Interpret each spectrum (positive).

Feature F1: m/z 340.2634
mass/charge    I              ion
81.0700        10
91.0541        11             C7H7+
93.0698        15             C7H9+
95.0854        19             C7H11+
105.0697       13             C8H9+
107.0853       9
110.0962       13             C7H12N+
119.0855       9
123.1040       10
124.1120       22             C8H14N+
134.0963       10             C9H12N+
135.1040       32             C9H13N+•
136.1119       33             C9H14N+
143.0859       9
145.1008       9
148.1118       17             C10H14N+
149.1199       11
150.1272       13             C10H16N+
157.1012       10
161.1198       29             C11H15N+•
162.1276       71             C11H16N+
163.1354       257            C11H17N+•
164.1432       36             C11H18N+
174.1275       37             C12H16N+
175.1353       9
176.1432       68             C12H18N+
177.1510       25
190.1586       11             C13H20N+
214.1584       11             C15H20N+
218.1901       16             C15H24N+
228.1745       11             C16H22N+
229.1823       10
230.1901       10
246.1851       174            C16H24NO+
322.2526       74             C23H32N+
340.2633       999            C23H34NO+ (precursor)
-> Likely formula C23H33NO ([M+H]+, ion C23H34NO+). Estimated probability 0.78. Elutes at 4.1 min.

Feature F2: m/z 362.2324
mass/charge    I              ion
67.0544        54             C5H7+
79.0545        74             C6H7+
81.0699        59             C6H9+
91.0541        75             C7H7+
93.0699        277            C7H9+
95.0487        52             C6H7O+
95.0853        132            C7H11+
105.0695       87             C8H9+
107.0855       167            C8H11+
111.0805       62             C7H11O+
119.0854       128            C9H11+
121.1010       128            C9H13+
123.0801       54             C8H11O+
124.1118       68             C8H14N+
131.0850       56             C10H11+
136.1118       298            C9H14N+
145.1007       83             C11H13+
147.0803       126            C10H11O+
149.0958       82             C10H13O+
150.1275       107            C10H16N+
152.1441       52             C10H18N+
154.1225       99             C9H16NO+
161.0957       89             C11H13O+
162.1271       130            C11H16N+
174.1276       156            C12H16N+
176.1430       78             C12H18N+
178.1226       327            C11H16NO+
180.1381       88             C11H18NO+
188.1433       75             C13H18N+
189.0906       93             C12H13O2+
192.1377       101            C12H18NO+
194.1531       63             C12H20NO+
206.1534       174            C13H20NO+
207.1014       60             C12H15O3+
344.2212       342            C21H30NO3+
362.2321       999            C21H32NO4+ (precursor)
-> Likely formula C21H31NO4 ([M+H]+, ion C21H32NO4+). Estimated probability 0.82. Elutes at 4.2 min.

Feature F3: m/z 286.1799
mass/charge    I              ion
70.0654        77             C4H8N+
84.0809        12             C5H10N+
96.0807        170            C6H10N+
110.0965       27             C7H12N+
177.0908       301            C11H13O2+
187.1122       10
189.0912       24             C12H13O2+
203.1068       48             C13H15O2+
213.0905       12
215.1663       32             C15H21N+•
240.1381       39             C16H18NO+
254.1532       21             C17H20NO+
268.1693       63             C18H22NO+
269.1537       29             C18H21O2+
286.1804       999            C18H24NO2+ (precursor)
-> The ion is C18H24NO2+. Estimated probability 0.98. Elutes at 3.5 min.

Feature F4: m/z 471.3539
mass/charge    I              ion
86.0965        999            C5H12N+
199.1803       370            C11H23N2O+
227.1754       239            C12H23N2O2+
245.1862       217            C12H25N2O3+
-> The ion is C24H47N4O5+. Estimated probability 1.00. Elutes at 3.7 min.

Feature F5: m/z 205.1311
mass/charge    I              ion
58.0655        38             C3H8N+
146.0598       51
178.1202       769            C9H17NNaO+
188.0707       46
205.1312       999            C10H18N2NaO+ (precursor)
-> The ion is C10H18N2NaO+. Estimated probability 0.94. Elutes at 3.4 min.

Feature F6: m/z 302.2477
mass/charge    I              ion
64.0973        15
70.0653        74             C4H8N+
79.0545        24             C6H7+
81.0701        31             C6H9+
86.0962        21             C5H12N+
93.0698        48             C7H9+
95.0853        26             C7H11+
104.0529       38
105.0368       32
105.0702       37             C8H9+
107.0855       22             C8H11+
111.8843       16
119.0854       18             C9H11+
121.1012       27             C9H13+
131.0856       29             C10H11+
133.1011       35             C10H13+
135.1168       20             C10H15+
145.1012       39             C11H13+
147.1166       25             C11H15+
150.0589       49
157.0720       16
157.1011       27             C12H13+
159.1165       34             C12H15+
161.1324       18             C12H17+
171.1165       60             C13H15+
173.1325       31             C13H17+
185.1331       31             C14H17+
187.1471       18             C14H19+
199.1476       27             C15H19+
238.2160       129            C15H28NO+
241.1940       42
267.2094       39
284.2370       43             C20H30N+
285.2209       51             C20H29O+
302.2473       999            C20H32NO+ (precursor)
-> The ion is C20H32NO+. Estimated probability 0.98. Elutes at 4.0 min.

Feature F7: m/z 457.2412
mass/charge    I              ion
58.0655        38
70.0653        98             C4H8N+
72.0489        42
72.0811        50             C4H10N+
86.0965        999            C5H12N+
136.0755       89             C8H10NO+
199.1802       258            C11H23N2O+
211.1057       286            C8H16N2NaO3+
227.1756       167            C12H23N2O2+
231.1694       158            C11H23N2O3+
264.1681       144            C12H23N3NaO2+
291.7692       45
310.1735       578            C13H25N3NaO4+
457.2424       675            C22H34N4NaO5+ (precursor)
-> Likely formula C22H34N4O5 ([M+Na]+, ion C22H34N4NaO5+). Another ion of the same compound would help confirm this. Estimated probability 0.92. Elutes at 3.3 min.

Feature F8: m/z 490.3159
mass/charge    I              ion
81.0336        35
93.0700        37
110.0964       999            C7H12N+
416.3159       76             C26H42NO3+
428.7691       34
437.9186       47
472.3065       134            C28H42NO5+
490.3173       443            C28H44NO6+ (precursor)
-> The ion is C28H44NO6+. Estimated probability 1.00. Elutes at 4.2 min.

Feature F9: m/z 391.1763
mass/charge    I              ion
70.0652        47             C4H8N+
86.0965        104            C5H12N+
122.0713       35
130.0651       317            C9H8N+ indolylmethyl (quinolinium)
132.0808       202            C9H10N+
144.0808       133            C10H10N+
149.0234       117            C8H5O3+
159.0917       999            C10H11N2+ tryptophan immonium
170.0601       344            C11H8NO+
188.0706       82             C11H10NO2+
215.0830       42
217.0971       65             C12H13N2O2+
243.0774       38
245.0920       535            C13H13N2O3+
374.1526       42
-> Neutral formula C22H22N4O3 ([M+H]+); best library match H-trp-trp-oh, SMILES c1(CC(N)C(=O)NC(Cc2c[nH]c3ccccc23)C(=O)O)c[nH]c2ccccc12. No standard was run, so an isomer is possible. Elutes at 3.4 min.

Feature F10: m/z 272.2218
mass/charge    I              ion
71.0858        102            C5H11+
74.0602        49             C3H8NO+
88.0393        37
102.0549       305            C4H8NO2+
158.1174       999            C8H16NO2+
226.2164       32
272.2221       111            C15H30NO3+ (precursor)
-> Likely formula C15H29NO3 ([M+H]+, ion C15H30NO3+). Estimated probability 0.98. Elutes at 3.9 min.

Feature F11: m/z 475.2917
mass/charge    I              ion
70.0652        348            C4H8N+
72.0809        320            C4H10N+
86.0964        999            C5H12N+
106.1101       51
116.0706       945            C5H10NO2+
120.0807       908            C8H10N+
169.1331       125            C9H17N2O+
183.1482       59             C10H19N2O+
185.1647       538            C10H21N2O+
197.1275       78             C10H17N2O2+
211.1443       55             C11H19N2O2+
213.1594       557            C11H21N2O2+
215.1384       98             C10H19N2O3+
219.1493       116            C13H19N2O+
233.1654       308            C14H21N2O+
242.2807       47
247.1438       97             C14H19N2O2+
261.1599       213            C15H21N2O2+
263.1389       606            C14H19N2O3+
315.2057       79             C19H27N2O2+
-> Likely formula C25H38N4O5 ([M+H]+, ion C25H39N4O5+). Estimated probability 0.98. Elutes at 3.3 min.

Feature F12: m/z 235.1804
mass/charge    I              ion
88.1121        253            C5H14N+
120.0808       999            C8H10N+
235.1796       122            C14H23N2O+ (precursor)
-> Likely formula C14H22N2O ([M+H]+, ion C14H23N2O+). Estimated probability 0.90. Elutes at 3.4 min.
Ranked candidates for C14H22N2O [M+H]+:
2-amino-N-butyl-N-methyl-3-phenylpropanamide, CCCCN(C)C(=O)C(N)Cc1ccccc1, p=0.10
2-anilino-N-butyl-N-methylpropanamide, CCCCN(C)C(=O)C(C)Nc1ccccc1, p=0.05
2-amino-N-pentyl-3-phenylpropanamide, CCCCCNC(=O)C(N)Cc1ccccc1, p=0.05
other, p=0.80

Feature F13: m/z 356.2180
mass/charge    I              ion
84.0444        155            C4H6NO+
86.0965        999            C5H12N+
118.0922       53
129.0659       151            C5H9N2O2+
132.1016       563            C6H14NO2+
191.0502       65
197.1281       294            C10H17N2O2+
338.2464       67
-> The ion is C17H30N3O5+. Estimated probability 1.00. Elutes at 3.3 min.

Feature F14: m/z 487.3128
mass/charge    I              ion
70.0655        32
84.0445        35
86.0965        999            C5H12N+
102.0550       49             C4H8NO2+
129.0655       35
132.1020       103            C6H14NO2+
197.1283       185            C10H17N2O2+
199.1803       292            C11H23N2O+
215.1386       192            C10H19N2O3+
227.1752       146            C12H23N2O2+
243.1338       462            C11H19N2O4+
245.1861       56             C12H25N2O3+
261.1447       49             C11H21N2O5+
356.2168       33
-> Likely formula C23H42N4O7 ([M+H]+, ion C23H43N4O7+). Estimated probability 0.93. Elutes at 3.3 min.

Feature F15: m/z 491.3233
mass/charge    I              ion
72.0811        416            C4H10N+
86.0965        999            C5H12N+
120.0808       245            C8H10N+
130.0644       38
159.0910       32
160.0955       34
166.0865       109            C9H12NO2+
185.1648       236            C10H21N2O+
199.1803       150            C11H23N2O+
213.1414       35
213.1595       172            C11H21N2O2+
219.1489       52             C13H19N2O+
227.1754       186            C12H23N2O2+
231.1704       72             C11H23N2O3+
233.1656       97             C14H21N2O+
245.1847       39
247.1448       39
258.1588       34
259.1621       54
261.1607       58             C15H21N2O2+
265.1542       122            C14H21N2O3+
279.1703       117            C15H23N2O3+
290.8376       31
-> Likely formula C26H42N4O5 ([M+H]+, ion C26H43N4O5+). Estimated probability 0.96. Elutes at 3.7 min.

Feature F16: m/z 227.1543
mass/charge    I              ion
69.0701        32             C5H9+
86.0965        766            C5H12N+
90.9767        55
114.0916       51
130.0651       121            C9H8N+
132.0813       47             C9H10N+
144.0808       213            C10H10N+
154.1589       117
157.0769       67             C10H9N2+
167.0733       45
168.0810       38             C12H10N+
171.0919       119            C11H11N2+
182.1546       84
199.1805       107
227.1546       999            C15H19N2+ (precursor)
-> The ion is C15H19N2+. Estimated probability 0.96. Elutes at 3.5 min.

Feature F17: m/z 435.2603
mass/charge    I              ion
55.0547        33
72.0810        999            C4H10N+
75.0555        49             C2H7N2O+
86.0965        181            C5H12N+
120.0808       58             C8H10N+
143.1178       476            C7H15N2O+
166.0862       116            C9H12NO2+
171.1127       303            C8H15N2O2+
225.1597       56             C12H21N2O2+
265.1547       173            C14H21N2O3+
270.1807       72             C13H24N3O3+
-> Likely formula C22H34N4O5 ([M+H]+, ion C22H35N4O5+). Estimated probability 1.00. Elutes at 3.3 min.

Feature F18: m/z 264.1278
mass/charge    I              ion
69.0702        121            C5H9+
196.0651       999            C7H10N5S+
208.0652       173            C8H10N5S+
264.1278       864            C12H18N5S+ (precursor)
-> Likely formula C12H17N5S ([M+H]+, ion C12H18N5S+). Estimated probability 0.96. Elutes at 3.7 min.
Ranked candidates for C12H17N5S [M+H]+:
CSc1nc(NCC=C(C)C)c2ncn(C)c2n1, p=0.50
CSc1nc(NCC=C(C)C)c2c(ncn2C)n1, p=0.09
CSc1nc(NCC=C(C)C)c2n[nH]c(C)c2n1, p=0.03
other, p=0.38

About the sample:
Source given for the study: environmental samples
MS platform: Q Exactive
Method: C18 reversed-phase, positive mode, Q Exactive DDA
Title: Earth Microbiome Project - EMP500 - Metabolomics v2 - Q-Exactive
